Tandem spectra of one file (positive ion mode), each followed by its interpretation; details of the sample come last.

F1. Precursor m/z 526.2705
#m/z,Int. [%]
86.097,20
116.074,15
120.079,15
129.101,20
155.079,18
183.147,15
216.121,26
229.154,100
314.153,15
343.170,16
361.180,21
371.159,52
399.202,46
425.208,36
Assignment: No confident match or formula. Elutes at 179 s.

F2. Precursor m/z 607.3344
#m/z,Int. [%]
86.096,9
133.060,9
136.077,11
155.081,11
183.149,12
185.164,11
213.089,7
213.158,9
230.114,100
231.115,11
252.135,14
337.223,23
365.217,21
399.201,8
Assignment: Unassigned. Elutes at 184 s.

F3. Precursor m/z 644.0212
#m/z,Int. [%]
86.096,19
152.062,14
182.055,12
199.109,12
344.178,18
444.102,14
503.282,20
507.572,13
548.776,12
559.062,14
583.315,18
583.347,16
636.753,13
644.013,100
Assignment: Not annotated. Elutes at 217 s.

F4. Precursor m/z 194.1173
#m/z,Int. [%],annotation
83.081,9,
98.973,10,
99.032,9,
105.032,10,
107.049,77,C7H7O+ (C4H9NO lost)
117.015,10,
120.956,9,
134.936,8,
135.043,100,C8H7O2+ (C3H9N lost)
149.014,10,
154.047,11,
154.071,12,
154.962,13,
194.118,26,precursor
Assignment: Ion formula C11H16NO2+; adduct and structure open. Elutes at 228 s.

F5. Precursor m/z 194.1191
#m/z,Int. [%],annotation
84.960,9,
89.035,5,
107.050,66,C7H7O+ (C4H9NO lost)
121.101,6,C9H13+ (C2H3NO2 lost)
128.055,10,
133.105,6,
135.044,100,C8H7O2+ (C3H9N lost)
136.050,25,
156.896,4,
170.052,6,
Assignment: Ion formula C11H16NO2+; adduct and structure open. Elutes at 276 s.
Candidates, with the chance of each: (4-carboxyphenyl)methyl-trimethylazanium, C[N+](C)(C)Cc1ccc(C(=O)O)cc1 as [M]+: 0.14; 2-phenyl-2-(trimethylazaniumyl)acetate, C[N+](C)(C)C(C(=O)[O-])c1ccccc1 as [M+H]+: 0.03; C[N+](C)(C)CC(=O)c1ccc(O)cc1 as [M]+ (in silico): 0.03; other: 0.80

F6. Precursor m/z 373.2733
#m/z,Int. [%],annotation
95.085,13,C7H11+
105.071,15,C8H9+
107.085,15,C8H11+
145.102,14,C11H13+
159.119,24,
171.118,11,C13H15+
173.133,15,C13H17+
213.164,19,C16H21+
227.181,32,
239.181,17,C18H23+
245.156,15,
254.202,29,C19H26+•
355.263,100,C24H35O2+ (H2O lost)
356.265,18,
Assignment: Ion formula C24H37O3+; adduct and structure open. Class: Steroids and steroid derivatives. Elutes at 286 s.
Candidates for C24H40O5 [M+H-2H2O]+, with the chance of each: cholic acid, CC(CCC(=O)O)C1CCC2C3C(O)CC4CC(O)CCC4(C)C3CC(O)C12C: 0.10; other: 0.90

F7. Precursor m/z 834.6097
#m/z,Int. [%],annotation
355.263,13,C24H35O2+
356.267,3,
373.274,9,C24H37O3+
374.276,2,
426.322,2,
431.277,100,C26H39O5+
432.280,12,
449.286,5,C33H37O+
Assignment: Best ion formula, uncertain: C48H84NO10+. Elutes at 295 s.

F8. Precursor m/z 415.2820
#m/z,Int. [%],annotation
81.070,1,C6H9+
107.086,1,C8H11+
119.085,5,C9H11+
135.119,2,
147.112,2,
175.151,1,
195.135,2,C10H20NaO2+
247.168,2,C14H24NaO2+
248.171,2,
295.244,1,
357.277,8,
358.282,3,
413.234,4,
415.282,100,precursor
Assignment: Ion formula C24H40NaO4+; adduct and structure open. Class: Steroids and steroid derivatives. Elutes at 350 s.
Candidates for C24H40O4 [M+Na]+, with the chance of each: Deoxycholic acid, CC(CCC(=O)O)C1CCC2C3CCC4CC(O)CCC4(C)C3CC(O)C12C: 0.07; CCCC(C(=O)O)C1CCC2C3C(O)CC4CC(O)CCC4(C)C3CCC12C: 0.04; CC(CCC(=O)O)C1CCC2C3C(O)C(O)C4CCCCC4(C)C3CCC12C: 0.03; ChenoDeoxyCholic acid, CC(CCC(=O)O)C1CCC2C3C(O)CC4CC(O)CCC4(C)C3CCC12C: 0.03; other: 0.83

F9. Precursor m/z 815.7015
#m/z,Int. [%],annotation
90.976,10,
124.997,7,
158.971,5,
184.073,100,C5H15NO4P+
186.076,5,
200.951,28,
226.950,9,
294.854,5,
336.929,14,
342.891,5,
344.238,5,
404.920,7,
453.280,6,
619.818,5,
Assignment: Lipid: SM 42:1;O2 (C47H95N2O6P, [M+H]+). Elutes at 398 s.

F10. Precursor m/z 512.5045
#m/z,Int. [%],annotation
88.074,9,
102.091,8,C5H12NO+
256.263,100,C16H34NO+
257.265,15,
274.278,6,
275.279,4,
283.263,91,C18H35O2+
284.267,17,
512.504,37,precursor
Assignment: Ion formula C32H66NO3+; adduct and structure open. Elutes at 403 s.

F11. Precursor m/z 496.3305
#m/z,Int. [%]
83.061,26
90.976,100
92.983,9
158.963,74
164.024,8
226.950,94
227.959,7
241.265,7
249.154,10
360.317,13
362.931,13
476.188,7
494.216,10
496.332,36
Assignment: Unknown. Elutes at 405 s.

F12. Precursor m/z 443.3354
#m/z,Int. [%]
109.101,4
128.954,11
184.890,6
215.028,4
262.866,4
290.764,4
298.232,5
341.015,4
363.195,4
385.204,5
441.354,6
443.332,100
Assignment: Not annotated. Elutes at 408 s.

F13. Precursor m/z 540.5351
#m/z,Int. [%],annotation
88.076,10,C4H10NO+
102.091,7,C5H12NO+
158.964,10,
200.952,80,
256.264,100,C16H34NO+
257.266,10,
274.272,9,
283.264,74,C18H35O2+
284.294,87,C18H38NO+
285.301,28,
302.307,9,C18H40NO2+
311.295,79,C20H39O2+
312.299,15,
540.535,93,precursor
Assignment: Ion formula C34H70NO3+; adduct and structure open. Elutes at 411 s.

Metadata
Instrument: maXis
Preparation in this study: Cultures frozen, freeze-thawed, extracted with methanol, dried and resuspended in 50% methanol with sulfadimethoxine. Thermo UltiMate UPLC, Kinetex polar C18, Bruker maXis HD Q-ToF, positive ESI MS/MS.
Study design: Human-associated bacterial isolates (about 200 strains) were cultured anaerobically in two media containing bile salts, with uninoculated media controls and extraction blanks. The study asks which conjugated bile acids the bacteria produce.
Run type: medium control
Time: 72 h anaerobic incubation
Method: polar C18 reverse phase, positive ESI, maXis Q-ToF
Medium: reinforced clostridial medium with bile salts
Extract: methanol
Strain: Bacteroides fragilis CL05T00C42
Dataset: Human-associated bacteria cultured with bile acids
